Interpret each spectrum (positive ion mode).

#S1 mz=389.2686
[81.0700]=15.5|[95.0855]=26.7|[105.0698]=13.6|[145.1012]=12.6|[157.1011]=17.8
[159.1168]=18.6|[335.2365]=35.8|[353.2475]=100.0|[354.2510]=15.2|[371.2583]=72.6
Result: [M+H-2H2O]+, C24H40O6, CC(CCC(=O)O)C1CCC2C3C(O)C(O)C4CC(O)CCC4(C)C3CC(O)C12C, 3alpha,6beta,7beta,12alpha-Tetrahydroxy-5beta-cholan-24-oic Acid [level 2]. Belongs to Lipids and lipid-like molecules > Steroids and steroid derivatives. RT = 3.9 min.
Peak formulas, by exact mass: m/z 95.0855 C7H11+; m/z 105.0698 C8H9+; m/z 145.1012 C11H13+; m/z 157.1011 C12H13+; m/z 159.1168 C12H15+; m/z 335.2365 C24H31O+ (3 H2O lost); m/z 353.2475 C24H33O2+ (2 H2O lost); m/z 371.2583 C24H35O3+ (H2O lost)

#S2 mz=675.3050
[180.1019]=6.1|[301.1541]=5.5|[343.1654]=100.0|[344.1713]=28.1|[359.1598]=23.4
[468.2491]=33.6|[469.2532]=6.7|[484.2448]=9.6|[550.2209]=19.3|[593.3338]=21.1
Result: Unassigned. RT = 3.8 min

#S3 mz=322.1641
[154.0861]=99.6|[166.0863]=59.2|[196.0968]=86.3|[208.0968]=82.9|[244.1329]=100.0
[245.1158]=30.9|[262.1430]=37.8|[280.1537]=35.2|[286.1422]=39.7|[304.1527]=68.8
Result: C17H24NO5+; most likely C17H23NO5 as [M+H]+. No structure assigned. RT = 3.8 min.
Peak formulas, by exact mass: m/z 154.0861 C8H12NO2+; m/z 166.0863 C9H12NO2+; m/z 196.0968 C10H14NO3+; m/z 208.0968 C11H14NO3+; m/z 244.1329 C15H18NO2+ (C2H6O3 lost); m/z 262.1430 C15H20NO3+ (C2H4O2 lost); m/z 280.1537 C15H22NO4+ (C2H2O lost)

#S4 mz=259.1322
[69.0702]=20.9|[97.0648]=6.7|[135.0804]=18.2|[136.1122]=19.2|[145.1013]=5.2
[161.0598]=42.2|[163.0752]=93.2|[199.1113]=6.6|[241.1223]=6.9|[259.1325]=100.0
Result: The ion is C16H19O3+. RT = 3.7 min.
Peak formulas, by exact mass: m/z 69.0702 C5H9+; m/z 97.0648 C6H9O+; m/z 135.0804 C9H11O+; m/z 145.1013 C11H13+; m/z 161.0598 C10H9O2+ (C6H10O lost); m/z 163.0752 C10H11O2+ (C6H8O lost); m/z 199.1113 C14H15O+ (C2H4O2 lost); m/z 241.1223 C16H17O2+ (H2O lost); m/z 259.1325 precursor

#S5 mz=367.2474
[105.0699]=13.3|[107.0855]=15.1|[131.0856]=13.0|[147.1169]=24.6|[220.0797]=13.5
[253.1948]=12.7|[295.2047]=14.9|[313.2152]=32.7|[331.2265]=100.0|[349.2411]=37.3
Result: C21H35O5+; most likely C21H34O5 as [M+H]+. No structure assigned. Class: Steroids and steroid derivatives. RT = 3.5 min.
Peak formulas, by exact mass: m/z 105.0699 C8H9+; m/z 107.0855 C8H11+; m/z 131.0856 C10H11+; m/z 147.1169 C11H15+; m/z 253.1948 C19H25+; m/z 295.2047 C21H27O+ (H8O4 lost); m/z 313.2152 C21H29O2+ (3 H2O lost); m/z 331.2265 C21H31O3+ (2 H2O lost)
Candidates for C21H34O5 [M+H]+, with the chance of each: 0.19 Cortolone, CC12CCC(O)CC1CCC1C2C(=O)CC2(C)C1CCC2(O)C(O)CO; 0.03 CC12CC(=O)C3C(CCC4C(O)C(O)CCC43C)C1CCC2C(O)CO (in silico); 0.78 something else

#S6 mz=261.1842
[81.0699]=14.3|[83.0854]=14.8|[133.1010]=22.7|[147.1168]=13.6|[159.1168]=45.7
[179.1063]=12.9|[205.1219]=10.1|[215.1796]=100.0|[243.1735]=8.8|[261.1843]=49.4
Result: C17H25O2+; most likely C17H24O2 as [M+H]+. No structure assigned. RT = 3.8 min.
Peak formulas, by exact mass: m/z 81.0699 C6H9+; m/z 83.0854 C6H11+; m/z 133.1010 C10H13+; m/z 147.1168 C11H15+; m/z 159.1168 C12H15+; m/z 179.1063 C11H15O2+ (C6H10 lost); m/z 205.1219 C13H17O2+ (C4H8 lost); m/z 215.1796 C16H23+ (CH2O2 lost); m/z 243.1735 C17H23O+ (H2O lost); m/z 261.1843 precursor

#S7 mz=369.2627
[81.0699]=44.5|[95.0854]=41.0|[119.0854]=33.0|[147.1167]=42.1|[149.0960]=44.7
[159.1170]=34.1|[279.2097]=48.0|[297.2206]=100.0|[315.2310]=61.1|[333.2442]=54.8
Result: C21H37O5+; most likely C21H36O5 as [M+H]+. No structure assigned. RT = 3.7 min.
Peak formulas, by exact mass: m/z 81.0699 C6H9+; m/z 95.0854 C7H11+; m/z 119.0854 C9H11+; m/z 147.1167 C11H15+; m/z 149.0960 C10H13O+; m/z 159.1170 C12H15+; m/z 279.2097 C21H27+ (H10O5 lost); m/z 297.2206 C21H29O+ (H8O4 lost); m/z 315.2310 C21H31O2+ (3 H2O lost)
Candidates for C21H36O5 [M+H]+, with the chance of each: 0.17 Beta-Cortol, CC12CCC(O)CC1CCC1C2C(O)CC2(C)C1CCC2(O)C(O)CO; 0.04 CC(O)C1CC(O)C2(O)C3CCC4CC(O)CCC4(CO)C3CCC12C; 0.79 something else

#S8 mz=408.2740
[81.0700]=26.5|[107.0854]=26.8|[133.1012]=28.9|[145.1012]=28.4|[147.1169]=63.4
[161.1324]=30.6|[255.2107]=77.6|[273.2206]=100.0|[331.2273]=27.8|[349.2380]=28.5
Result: C23H38NO5+; most likely C23H34O5 as [M+NH4]+. No structure assigned. RT = 3.6 min.
Peak formulas, by exact mass: m/z 81.0700 C6H9+; m/z 107.0854 C8H11+; m/z 133.1012 C10H13+; m/z 145.1012 C11H13+; m/z 147.1169 C11H15+; m/z 161.1324 C12H17+; m/z 255.2107 C19H27+; m/z 273.2206 C19H29O+; m/z 331.2273 C21H31O3+ (C2H7NO2 lost); m/z 349.2380 C21H33O4+ (C2H5NO lost)

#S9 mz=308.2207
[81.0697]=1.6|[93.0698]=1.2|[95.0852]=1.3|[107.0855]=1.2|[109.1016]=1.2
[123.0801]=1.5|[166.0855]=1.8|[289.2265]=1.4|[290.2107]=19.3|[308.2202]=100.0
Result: The ion is C18H30NO3+. RT = 4.0 min.
Peak formulas, by exact mass: m/z 81.0697 C6H9+; m/z 93.0698 C7H9+; m/z 95.0852 C7H11+; m/z 107.0855 C8H11+; m/z 109.1016 C8H13+; m/z 123.0801 C8H11O+; m/z 166.0855 C9H12NO2+; m/z 290.2107 C18H28NO2+ (H2O lost); m/z 308.2202 precursor

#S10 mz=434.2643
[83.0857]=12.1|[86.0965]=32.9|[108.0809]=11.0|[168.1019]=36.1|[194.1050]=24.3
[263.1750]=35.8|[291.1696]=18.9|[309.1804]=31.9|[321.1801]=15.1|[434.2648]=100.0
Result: The ion is C23H36N3O5+. RT = 3.6 min.
Peak formulas, by exact mass: m/z 83.0857 C6H11+; m/z 86.0965 C5H12N+; m/z 108.0809 C7H10N+; m/z 168.1019 C9H14NO2+; m/z 194.1050 C10H14N2O2+•; m/z 263.1750 C15H23N2O2+; m/z 291.1696 C16H23N2O3+; m/z 309.1804 C16H25N2O4+; m/z 321.1801 C17H25N2O4+; m/z 434.2648 precursor

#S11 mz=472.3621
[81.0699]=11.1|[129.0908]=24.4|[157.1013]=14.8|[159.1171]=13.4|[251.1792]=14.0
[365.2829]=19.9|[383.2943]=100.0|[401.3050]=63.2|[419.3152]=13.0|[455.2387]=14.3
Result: C26H50NO6+; most likely C26H46O6 as [M+NH4]+. No structure assigned. Class: Steroids and steroid derivatives. RT = 3.9 min.
Peak formulas, by exact mass: m/z 81.0699 C6H9+; m/z 129.0908 C7H13O2+; m/z 157.1013 C12H13+; m/z 159.1171 C12H15+; m/z 251.1792 C19H23+; m/z 383.2943 C26H39O2+ (H11NO4 lost); m/z 401.3050 C26H41O3+ (H9NO3 lost); m/z 419.3152 C26H43O4+ (2 H2O + NH3 lost)

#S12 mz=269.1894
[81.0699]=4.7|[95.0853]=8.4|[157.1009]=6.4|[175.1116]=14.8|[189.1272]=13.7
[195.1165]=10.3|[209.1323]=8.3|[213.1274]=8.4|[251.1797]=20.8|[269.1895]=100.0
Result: The ion is C19H25O+. RT = 4.0 min.
Peak formulas, by exact mass: m/z 81.0699 C6H9+; m/z 95.0853 C7H11+; m/z 157.1009 C12H13+; m/z 175.1116 C12H15O+ (C7H10 lost); m/z 189.1272 C13H17O+ (C6H8 lost); m/z 195.1165 C15H15+ (C4H10O lost); m/z 209.1323 C16H17+ (C3H8O lost); m/z 213.1274 C15H17O+ (C4H8 lost); m/z 251.1797 C19H23+ (H2O lost); m/z 269.1895 precursor

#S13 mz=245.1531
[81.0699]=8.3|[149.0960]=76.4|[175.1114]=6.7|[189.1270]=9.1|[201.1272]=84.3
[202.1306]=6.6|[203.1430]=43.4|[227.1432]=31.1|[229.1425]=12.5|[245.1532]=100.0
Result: The ion is C16H21O2+. RT = 4.0 min.
Peak formulas, by exact mass: m/z 81.0699 C6H9+; m/z 149.0960 C10H13O+ (C6H8O lost); m/z 175.1114 C12H15O+ (C4H6O lost); m/z 189.1270 C13H17O+ (C3H4O lost); m/z 201.1272 C14H17O+ (C2H4O lost); m/z 203.1430 C14H19O+ (C2H2O lost); m/z 227.1432 C16H19O+ (H2O lost); m/z 245.1532 precursor

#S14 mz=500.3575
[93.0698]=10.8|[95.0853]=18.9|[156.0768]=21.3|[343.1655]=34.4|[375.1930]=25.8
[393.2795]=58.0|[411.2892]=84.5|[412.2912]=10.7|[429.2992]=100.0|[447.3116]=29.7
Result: C27H50NO7+; most likely C27H46O7 as [M+NH4]+. No structure assigned. RT = 3.7 min.
Peak formulas, by exact mass: m/z 93.0698 C7H9+; m/z 95.0853 C7H11+; m/z 411.2892 C27H39O3+ (H11NO4 lost); m/z 429.2992 C27H41O4+ (H9NO3 lost); m/z 447.3116 C27H43O5+ (2 H2O + NH3 lost)

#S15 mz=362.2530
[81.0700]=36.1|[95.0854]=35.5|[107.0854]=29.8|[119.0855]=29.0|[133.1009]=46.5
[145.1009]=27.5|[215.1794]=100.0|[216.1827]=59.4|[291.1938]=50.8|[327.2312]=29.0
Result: C18H36NO6+; most likely C18H32O6 as [M+NH4]+. No structure assigned. RT = 3.6 min.
Peak formulas, by exact mass: m/z 81.0700 C6H9+; m/z 95.0854 C7H11+; m/z 107.0854 C8H11+; m/z 119.0855 C9H11+; m/z 133.1009 C10H13+; m/z 145.1009 C11H13+; m/z 215.1794 C16H23+
Candidates for C18H32O6 [M+NH4]+, with the chance of each: 0.04 FA 18:2+4O, CCC(O)C1CC(O)C(C=CC(O)CCCCCCCC(=O)O)O1; 0.04 delta10-13-PhytoF, CCC1OC(C(O)C=CC(O)CCCCCCCC(=O)O)CC1O; 0.03 delta14-9-PhytoF, CCC(O)C=CC(O)C1CC(O)C(CCCCCCCC(=O)O)O1; 0.89 something else

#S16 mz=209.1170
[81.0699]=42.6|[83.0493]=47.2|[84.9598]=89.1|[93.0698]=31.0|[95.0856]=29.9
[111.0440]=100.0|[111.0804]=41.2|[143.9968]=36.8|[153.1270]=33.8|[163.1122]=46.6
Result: The ion is C12H17O3+. RT = 3.5 min.
Peak formulas, by exact mass: m/z 81.0699 C6H9+; m/z 83.0493 C5H7O+; m/z 93.0698 C7H9+; m/z 95.0856 C7H11+; m/z 111.0440 C6H7O2+ (C6H10O lost); m/z 111.0804 C7H11O+ (C5H6O2 lost); m/z 153.1270 C10H17O+ (C2O2 lost); m/z 163.1122 C11H15O+ (CH2O2 lost)

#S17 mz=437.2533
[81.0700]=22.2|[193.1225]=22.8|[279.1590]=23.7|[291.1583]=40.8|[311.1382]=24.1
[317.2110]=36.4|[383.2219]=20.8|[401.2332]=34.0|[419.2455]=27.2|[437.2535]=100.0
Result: The ion is best explained as C24H37O7+. RT = 3.5 min.
Peak formulas, by exact mass: m/z 81.0700 C6H9+; m/z 193.1225 C12H17O2+; m/z 279.1590 C16H23O4+; m/z 291.1583 C17H23O4+; m/z 317.2110 C20H29O3+; m/z 383.2219 C24H31O4+ (3 H2O lost); m/z 401.2332 C24H33O5+ (2 H2O lost); m/z 437.2535 precursor

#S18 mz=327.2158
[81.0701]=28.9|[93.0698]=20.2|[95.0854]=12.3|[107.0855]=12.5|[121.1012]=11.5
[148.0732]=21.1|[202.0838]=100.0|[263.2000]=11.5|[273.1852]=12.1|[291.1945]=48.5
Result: The ion is C18H31O5+. RT = 3.7 min.
Peak formulas, by exact mass: m/z 81.0701 C6H9+; m/z 93.0698 C7H9+; m/z 95.0854 C7H11+; m/z 107.0855 C8H11+; m/z 121.1012 C9H13+; m/z 263.2000 C17H27O2+ (CH2O2 + H2O lost); m/z 273.1852 C18H25O2+ (3 H2O lost); m/z 291.1945 C18H27O3+ (2 H2O lost)

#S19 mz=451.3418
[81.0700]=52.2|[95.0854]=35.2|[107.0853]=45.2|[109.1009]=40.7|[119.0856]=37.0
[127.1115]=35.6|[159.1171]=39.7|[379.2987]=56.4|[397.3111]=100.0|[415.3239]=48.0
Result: C27H47O5+; most likely C27H46O5 as [M+H]+. No structure assigned. Class: Steroids and steroid derivatives. RT = 4.0 min.
Peak formulas, by exact mass: m/z 81.0700 C6H9+; m/z 95.0854 C7H11+; m/z 107.0853 C8H11+; m/z 109.1009 C8H13+; m/z 119.0856 C9H11+; m/z 127.1115 C8H15O+; m/z 159.1171 C12H15+; m/z 379.2987 C27H39O+ (H8O4 lost); m/z 397.3111 C27H41O2+ (3 H2O lost)

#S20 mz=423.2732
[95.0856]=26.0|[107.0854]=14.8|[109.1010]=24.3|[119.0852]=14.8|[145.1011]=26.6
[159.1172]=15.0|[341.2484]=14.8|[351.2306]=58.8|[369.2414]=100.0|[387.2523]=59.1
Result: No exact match. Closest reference: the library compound, CC(CCC(=O)O)C1CCC2C3C(=O)C(O)C4CC(O)CCC4(C)C3CCC12C ([M+H]+ 407.2792), shifted by +15.9949 (+O). Ion C24H39O6+, neutral C24H38O6. Treat the relationship as a lead only. RT = 3.7 min.
Peak formulas, by exact mass: m/z 95.0856 C7H11+; m/z 107.0854 C8H11+; m/z 109.1010 C8H13+; m/z 119.0852 C9H11+; m/z 145.1011 C11H13+; m/z 159.1172 C12H15+; m/z 341.2484 C23H33O2+ (CH6O4 lost); m/z 351.2306 C24H31O2+ (H8O4 lost); m/z 369.2414 C24H33O3+ (3 H2O lost); m/z 387.2523 C24H35O4+ (2 H2O lost)

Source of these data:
Organism or sample type: Rattus norvegicus
Acquired on: maXis
Preparation in this study: Fecal pellets (50 mg) extracted in 50% MeOH with bead homogenization, lyophilized and resuspended. Kinetex C18 UHPLC with a water/acetonitrile formic acid gradient, positive ESI, data-dependent MS/MS.
Sample: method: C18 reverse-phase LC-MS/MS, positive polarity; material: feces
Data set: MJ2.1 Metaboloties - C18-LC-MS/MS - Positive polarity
